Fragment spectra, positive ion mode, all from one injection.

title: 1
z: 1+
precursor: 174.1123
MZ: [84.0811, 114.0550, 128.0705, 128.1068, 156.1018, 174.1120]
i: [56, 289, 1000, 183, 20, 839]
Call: Assigned ions: 128.0705 C6H10NO2+, 114.0550 C5H8NO2+. Likely formula C8H15NO3 ([M+H]+, ion C8H16NO3+). (p = 0.98). Eluted at 58 s.
Candidates for C8H15NO3 [M+H]+, with the chance of each: 1-(3-hydroxypropyl)pyrrolidine-2-carboxylic acid, O=C(O)C1CCCN1CCCO (35%) | 1-(1-hydroxypropan-2-yl)pyrrolidine-2-carboxylic acid, CC(CO)N1CCCC1C(=O)O (4%) | none of these (61%)

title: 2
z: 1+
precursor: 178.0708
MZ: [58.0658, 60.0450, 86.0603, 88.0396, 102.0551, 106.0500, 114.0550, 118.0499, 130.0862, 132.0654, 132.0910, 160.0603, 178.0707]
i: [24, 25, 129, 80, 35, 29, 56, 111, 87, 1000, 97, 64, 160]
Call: Main product ions: 132.0654 C5H10NO3+, 118.0499 C4H8NO3+, 88.0396 C3H6NO2+, 86.0603 C4H8NO+. Likely formula C6H11NO5 ([M+H]+, ion C6H12NO5+). (p = 0.96). Eluted at 58 s.
Candidates for C6H11NO5 [M+H]+, with the chance of each: 2-(carboxymethylamino)-3-hydroxybutanoic acid, CC(O)C(NCC(=O)O)C(=O)O (35%) | CNC(CC(O)C(=O)O)C(=O)O (in silico) (6%) | none of these (59%)

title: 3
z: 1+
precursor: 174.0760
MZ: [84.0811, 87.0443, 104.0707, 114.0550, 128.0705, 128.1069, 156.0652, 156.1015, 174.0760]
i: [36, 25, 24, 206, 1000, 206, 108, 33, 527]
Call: Peaks explained: 156.0652 C7H10NO3+, 128.0705 C6H10NO2+, 114.0550 C5H8NO2+. The ion is C7H12NO4+. (p = 1.00). Eluted at 59 s.
Candidates for C7H13NO5 [M+H-H2O]+, with the chance of each: 2-(2-hydroxyethylamino)pentanedioic acid, O=C(O)CCC(NCCO)C(=O)O (30%) | none of these (70%)

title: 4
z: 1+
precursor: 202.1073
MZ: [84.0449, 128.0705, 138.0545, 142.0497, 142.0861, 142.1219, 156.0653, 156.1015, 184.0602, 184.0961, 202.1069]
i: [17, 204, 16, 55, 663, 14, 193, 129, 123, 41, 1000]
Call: Fragments: 156.1015 C8H14NO2+, 156.0653 C7H10NO3+, 142.0861 C7H12NO2+, 128.0705 C6H10NO2+. Likely formula C9H15NO4 ([M+H]+, ion C9H16NO4+). (p = 0.98). Eluted at 61 s.

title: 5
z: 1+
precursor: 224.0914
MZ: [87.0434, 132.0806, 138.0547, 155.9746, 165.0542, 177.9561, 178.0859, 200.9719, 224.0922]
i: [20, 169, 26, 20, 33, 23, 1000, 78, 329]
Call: Peaks explained: 178.0859 C10H12NO2+, 132.0806 C9H10N+. Likely formula C11H13NO4 ([M+H]+, ion C11H14NO4+). (p = 0.97). Eluted at 63 s.
Candidates for C11H13NO4 [M+H]+, with the chance of each: 2-(carboxymethylamino)-3-phenylpropanoic acid, O=C(O)CNC(Cc1ccccc1)C(=O)O (25%) | none of these (75%)

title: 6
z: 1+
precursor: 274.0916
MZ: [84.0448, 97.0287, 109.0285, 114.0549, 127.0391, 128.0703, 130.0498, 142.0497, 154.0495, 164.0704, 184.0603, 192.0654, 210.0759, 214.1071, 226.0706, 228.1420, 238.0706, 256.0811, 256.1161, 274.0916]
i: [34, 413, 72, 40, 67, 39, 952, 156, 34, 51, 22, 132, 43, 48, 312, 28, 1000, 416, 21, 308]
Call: Fragments: 238.0706 C11H12NO5+, 130.0498 C5H8NO3+. The ion is C11H16NO7+. (p = 0.99). Eluted at 65 s.
Candidates for C11H17NO8 [M+H-H2O]+, with the chance of each: N-Fructosyl pyroglutamate, O=C(O)C1CCC(=O)N1CC1(O)OC(CO)C(O)C1O (12%) | O=C(O)C1CCC(=O)N1CC1(O)OCC(O)C(O)C1O (7%) | O=C(CN1C(=O)CCC1C(=O)O)C(O)C(O)C(O)CO (4%) | none of these (77%)

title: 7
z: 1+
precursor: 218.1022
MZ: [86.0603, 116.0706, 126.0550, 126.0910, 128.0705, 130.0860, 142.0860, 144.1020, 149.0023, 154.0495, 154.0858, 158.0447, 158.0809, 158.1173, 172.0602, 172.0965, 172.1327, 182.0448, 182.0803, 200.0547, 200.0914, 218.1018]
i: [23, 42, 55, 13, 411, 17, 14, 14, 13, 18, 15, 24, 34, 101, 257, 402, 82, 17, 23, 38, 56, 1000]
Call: Main product ions: 200.0914 C9H14NO4+, 172.0965 C8H14NO3+, 172.0602 C7H10NO4+, 128.0705 C6H10NO2+, 126.0550 C6H8NO2+, 116.0706 C5H10NO2+. Likely formula C9H15NO5 ([M+H]+, ion C9H16NO5+). (p = 0.96). Eluted at 66 s.
Candidates for C9H15NO5 [M+H]+, with the chance of each: CCC(C(=O)O)N1CC(O)CC1C(=O)O (16%) | CC(O)C(C(=O)O)N1CCCC1C(=O)O (in silico) (4%) | none of these (80%)

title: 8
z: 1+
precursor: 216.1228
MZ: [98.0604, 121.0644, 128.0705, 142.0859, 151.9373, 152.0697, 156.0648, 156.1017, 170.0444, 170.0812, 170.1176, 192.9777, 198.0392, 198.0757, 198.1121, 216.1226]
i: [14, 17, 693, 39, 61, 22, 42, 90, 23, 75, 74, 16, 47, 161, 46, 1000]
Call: Likely formula C10H17NO4 ([M+H]+, ion C10H18NO4+). Class: Carboxylic acids and derivatives. (p = 0.97). Eluted at 68 s.
Candidates for C10H17NO4 [M+H]+, with the chance of each: CC(C)C(C(=O)O)N1CCCC1C(=O)O (17%) | 2-(cyclopentylamino)pentanedioic acid, O=C(O)CCC(NC1CCCC1)C(=O)O (4%) | none of these (79%)

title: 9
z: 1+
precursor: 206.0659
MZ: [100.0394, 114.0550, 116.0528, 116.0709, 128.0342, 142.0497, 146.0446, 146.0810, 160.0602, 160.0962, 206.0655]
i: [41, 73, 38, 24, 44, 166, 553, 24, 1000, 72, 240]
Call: Assigned ions: 160.0602 C6H10NO4+, 146.0446 C5H8NO4+, 142.0497 C6H8NO3+, 128.0342 C5H6NO3+, 114.0550 C5H8NO2+, 100.0394 C4H6NO2+. Likely formula C7H11NO6 ([M+H]+, ion C7H12NO6+). (p = 1.00). Eluted at 74 s.

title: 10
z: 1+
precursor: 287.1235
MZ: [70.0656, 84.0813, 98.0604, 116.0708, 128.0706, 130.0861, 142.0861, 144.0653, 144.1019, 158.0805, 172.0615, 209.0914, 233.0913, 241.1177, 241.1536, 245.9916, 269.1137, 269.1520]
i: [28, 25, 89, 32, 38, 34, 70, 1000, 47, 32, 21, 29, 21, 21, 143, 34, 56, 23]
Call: The ion is C12H19N2O6+. (p = 0.97). Eluted at 82 s.

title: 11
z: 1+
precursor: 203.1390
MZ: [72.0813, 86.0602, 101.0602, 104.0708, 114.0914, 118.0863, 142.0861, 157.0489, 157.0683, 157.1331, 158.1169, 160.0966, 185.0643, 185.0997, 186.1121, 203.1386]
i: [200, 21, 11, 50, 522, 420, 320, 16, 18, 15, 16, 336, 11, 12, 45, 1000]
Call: Fragments: 118.0863 C5H12NO2+, 114.0914 C6H12NO+. Likely formula C9H18N2O3 ([M+H]+, ion C9H19N2O3+). (p = 0.94). Eluted at 84 s.
Candidates for C9H18N2O3 [M+H]+, with the chance of each: 2-(3-aminobutanoylamino)-3-methylbutanoic acid, CC(N)CC(=O)NC(C(=O)O)C(C)C (24%) | 3-methyl-2-[3-(methylamino)propanoylamino]butanoic acid, CNCCC(=O)NC(C(=O)O)C(C)C (8%) | none of these (68%)

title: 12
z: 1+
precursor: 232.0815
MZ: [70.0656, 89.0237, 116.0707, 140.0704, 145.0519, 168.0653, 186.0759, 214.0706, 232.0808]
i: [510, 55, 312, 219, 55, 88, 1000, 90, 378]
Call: Main product ions: 186.0759 C8H12NO4+, 116.0707 C5H10NO2+, 70.0656 C4H8N+. Likely formula C9H13NO6 ([M+H]+, ion C9H14NO6+). (p = 0.98). Eluted at 85 s.
Candidates for C9H13NO6 [M+H]+, with the chance of each: O=C(O)C(O)CC(=O)N1CCCC1C(=O)O (21%) | O=C(O)CC(O)C(=O)N1CCCC1C(=O)O (in silico) (5%) | none of these (74%)

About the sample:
Organism or sample type: Solanum
Instrument: Q Exactive Plus
Preparation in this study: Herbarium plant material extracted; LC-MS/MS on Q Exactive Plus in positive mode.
Material: herbarium plant specimen
Method: positive mode, Q Exactive Plus
Title: RFA Herbarium Solanum samples 2018
MassIVE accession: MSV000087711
